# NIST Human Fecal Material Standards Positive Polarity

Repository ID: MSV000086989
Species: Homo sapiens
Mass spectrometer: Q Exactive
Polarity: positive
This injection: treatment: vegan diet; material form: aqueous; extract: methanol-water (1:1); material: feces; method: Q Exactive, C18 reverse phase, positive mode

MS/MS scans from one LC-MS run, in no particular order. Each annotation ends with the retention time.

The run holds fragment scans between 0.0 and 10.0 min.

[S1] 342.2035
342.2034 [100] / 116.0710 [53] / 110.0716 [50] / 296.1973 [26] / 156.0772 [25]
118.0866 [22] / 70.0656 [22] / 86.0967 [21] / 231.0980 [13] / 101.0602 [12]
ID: Ion C16H28N3O5+, likely [M+H]+ of C16H27N3O5; structure open. (p = 0.82). Observed at 0.8 min.
Peak formulas, by exact mass: m/z 70.0656 C4H8N+; m/z 86.0967 C5H12N+; m/z 101.0602 C5H9O2+; m/z 110.0716 C5H8N3+; m/z 116.0710 C5H10NO2+; m/z 118.0866 C5H12NO2+; m/z 156.0772 C6H10N3O2+; m/z 231.0980 C9H15N2O5+; m/z 296.1973 C15H26N3O3+; m/z 342.2034 C16H28N3O5+ (precursor)

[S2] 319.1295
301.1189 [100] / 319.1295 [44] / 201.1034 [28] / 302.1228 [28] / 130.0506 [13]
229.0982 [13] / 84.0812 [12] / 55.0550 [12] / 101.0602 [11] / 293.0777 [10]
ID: Best ion formula, uncertain: C16H19N2O5+. (p = 0.56). Observed at 1.4 min.
Peak formulas, by exact mass: m/z 55.0550 C4H7+; m/z 84.0812 C5H10N+; m/z 101.0602 C5H9O2+; m/z 130.0506 C5H8NO3+; m/z 201.1034 C12H13N2O+; m/z 229.0982 C13H13N2O2+; m/z 301.1189 C16H17N2O4+; m/z 319.1295 C16H19N2O5+ (precursor)

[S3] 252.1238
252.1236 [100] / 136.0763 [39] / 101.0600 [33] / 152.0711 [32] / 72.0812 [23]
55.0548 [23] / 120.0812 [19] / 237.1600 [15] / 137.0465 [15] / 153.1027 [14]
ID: Ion formula C13H18NO4+; adduct and structure open. (p = 0.99). Observed at 0.6 min.
Peak formulas, by exact mass: m/z 55.0548 C4H7+; m/z 72.0812 C4H10N+; m/z 101.0600 C5H9O2+; m/z 120.0812 C8H10N+; m/z 136.0763 C8H10NO+; m/z 152.0711 C8H10NO2+; m/z 252.1236 C13H18NO4+ (precursor)

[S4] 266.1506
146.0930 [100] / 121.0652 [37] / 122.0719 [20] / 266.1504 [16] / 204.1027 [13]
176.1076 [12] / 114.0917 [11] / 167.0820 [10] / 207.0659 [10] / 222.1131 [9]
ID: Best ion formula, uncertain: C13H20N3O3+. (p = 0.71). Observed at 1.2 min.
Peak formulas, by exact mass: m/z 114.0917 C6H12NO+; m/z 121.0652 C8H9O+; m/z 122.0719 C6H8N3+; m/z 146.0930 C5H12N3O2+; m/z 167.0820 C8H11N2O2+; m/z 176.1076 C11H14NO+; m/z 204.1027 C12H14NO2+; m/z 222.1131 C12H16NO3+; m/z 266.1504 C13H20N3O3+ (precursor)

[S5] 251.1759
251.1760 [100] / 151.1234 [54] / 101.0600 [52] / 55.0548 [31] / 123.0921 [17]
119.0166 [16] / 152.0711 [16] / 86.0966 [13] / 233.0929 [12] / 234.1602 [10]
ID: Ion formula C14H23N2O2+; adduct and structure open. (p = 0.99). Observed at 1.7 min.
Peak formulas, by exact mass: m/z 55.0548 C4H7+; m/z 86.0966 C5H12N+; m/z 101.0600 C5H9O2+; m/z 123.0921 C7H11N2+; m/z 151.1234 C9H15N2+; m/z 152.0711 C8H10NO2+; m/z 251.1760 C14H23N2O2+ (precursor)

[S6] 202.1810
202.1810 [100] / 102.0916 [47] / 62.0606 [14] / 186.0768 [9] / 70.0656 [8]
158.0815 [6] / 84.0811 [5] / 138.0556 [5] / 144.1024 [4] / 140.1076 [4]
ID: Ion formula C11H24NO2+; adduct and structure open. (p = 0.92). Observed at 0.3 min.
Candidates for C11H23NO2 [M+H]+, with the chance of each: 4-Hydroxy-1-(2-hydroxyethyl)-2,2,6,6-tetramethylpiperidine, CC1(C)CC(O)CC(C)(C)N1CCO 14%; none of these 86%
Peak formulas, by exact mass: m/z 62.0606 C2H8NO+; m/z 70.0656 C4H8N+; m/z 84.0811 C5H10N+; m/z 102.0916 C5H12NO+; m/z 140.1076 C8H14NO+; m/z 144.1024 C7H14NO2+; m/z 202.1810 C11H24NO2+ (precursor)

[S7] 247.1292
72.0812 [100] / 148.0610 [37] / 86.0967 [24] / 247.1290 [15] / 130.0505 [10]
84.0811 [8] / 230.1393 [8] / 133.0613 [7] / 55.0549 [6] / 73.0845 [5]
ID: Ion C10H19N2O5+, likely [M+H]+ of C10H18N2O5; structure open. (p = 0.97). Observed at 0.3 min.
Candidates for C10H18N2O5 [M+H]+, with the chance of each: Val-Glu, CC(C)C(N)C(=O)NC(CCC(=O)O)C(=O)O 30%; gamma-glutamylvaline, CC(C)C(NC(=O)CCC(N)C(=O)O)C(=O)O 4%; none of these 66%
Peak formulas, by exact mass: m/z 55.0549 C4H7+; m/z 72.0812 C4H10N+; m/z 84.0811 C5H10N+; m/z 86.0967 C5H12N+; m/z 130.0505 C5H8NO3+; m/z 133.0613 C4H9N2O3+; m/z 148.0610 C5H10NO4+; m/z 247.1290 C10H19N2O5+ (precursor)

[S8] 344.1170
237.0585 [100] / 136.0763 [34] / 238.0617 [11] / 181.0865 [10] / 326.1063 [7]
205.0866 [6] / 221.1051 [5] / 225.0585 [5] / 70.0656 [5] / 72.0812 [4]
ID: Ion C15H22NO6S+; neutral C15H21NO6S, RDBE 6; structure open. Observed at 1.2 min.
Peak formulas, by exact mass: m/z 70.0656 C4H8N+; m/z 72.0812 C4H10N+; m/z 136.0763 C8H10NO+; m/z 181.0865 C10H13O3+; m/z 205.0866 C12H13O3+; m/z 225.0585 C11H13O3S+; m/z 237.0585 C12H13O3S+; m/z 326.1063 C15H20NO5S+

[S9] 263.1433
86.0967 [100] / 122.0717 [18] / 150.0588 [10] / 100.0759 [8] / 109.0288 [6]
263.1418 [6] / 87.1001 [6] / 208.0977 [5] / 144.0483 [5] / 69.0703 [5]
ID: Ion formula C11H23N2O3S+; adduct and structure open. (p = 1.00). Observed at 1.0 min.
Peak formulas, by exact mass: m/z 69.0703 C5H9+; m/z 86.0967 C5H12N+; m/z 100.0759 C5H10NO+; m/z 109.0288 C6H5O2+; m/z 144.0483 C6H10NOS+; m/z 150.0588 C5H12NO2S+; m/z 263.1418 C11H23N2O3S+ (precursor)

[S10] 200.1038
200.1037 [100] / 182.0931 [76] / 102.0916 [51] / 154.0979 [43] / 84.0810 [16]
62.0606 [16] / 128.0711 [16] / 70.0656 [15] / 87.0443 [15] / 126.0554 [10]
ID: Ion formula C8H14N3O3+; adduct and structure open. (p = 0.99). Observed at 0.3 min.
Peak formulas, by exact mass: m/z 62.0606 C2H8NO+; m/z 70.0656 C4H8N+; m/z 84.0810 C5H10N+; m/z 87.0443 C4H7O2+; m/z 102.0916 C5H12NO+; m/z 126.0554 C6H8NO2+; m/z 128.0711 C6H10NO2+; m/z 154.0979 C7H12N3O+; m/z 182.0931 C8H12N3O2+; m/z 200.1037 C8H14N3O3+ (precursor)

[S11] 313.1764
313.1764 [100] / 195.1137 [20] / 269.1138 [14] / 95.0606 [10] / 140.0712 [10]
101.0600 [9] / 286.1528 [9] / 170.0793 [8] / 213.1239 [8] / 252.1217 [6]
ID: Formula only (level 4): C15H24N2O5, [M+H]+. Observed at 0.7 min.
Peak formulas, by exact mass: m/z 95.0606 C5H7N2+; m/z 101.0600 C5H9O2+; m/z 140.0712 C7H10NO2+; m/z 195.1137 C10H15N2O2+; m/z 213.1239 C10H17N2O3+; m/z 269.1138 C12H17N2O5+; m/z 286.1528 C13H22N2O5+•; m/z 313.1764 C15H25N2O5+ (precursor)

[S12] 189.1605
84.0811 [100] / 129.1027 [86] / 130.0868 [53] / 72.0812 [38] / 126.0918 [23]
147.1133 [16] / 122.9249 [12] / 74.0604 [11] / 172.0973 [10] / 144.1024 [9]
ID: Ion formula C9H21N2O2+; adduct and structure open. (p = 0.94). Observed at 0.2 min.
Peak formulas, by exact mass: m/z 72.0812 C4H10N+; m/z 74.0604 C3H8NO+; m/z 84.0811 C5H10N+; m/z 126.0918 C7H12NO+; m/z 129.1027 C6H13N2O+; m/z 130.0868 C6H12NO2+; m/z 144.1024 C7H14NO2+; m/z 147.1133 C6H15N2O2+
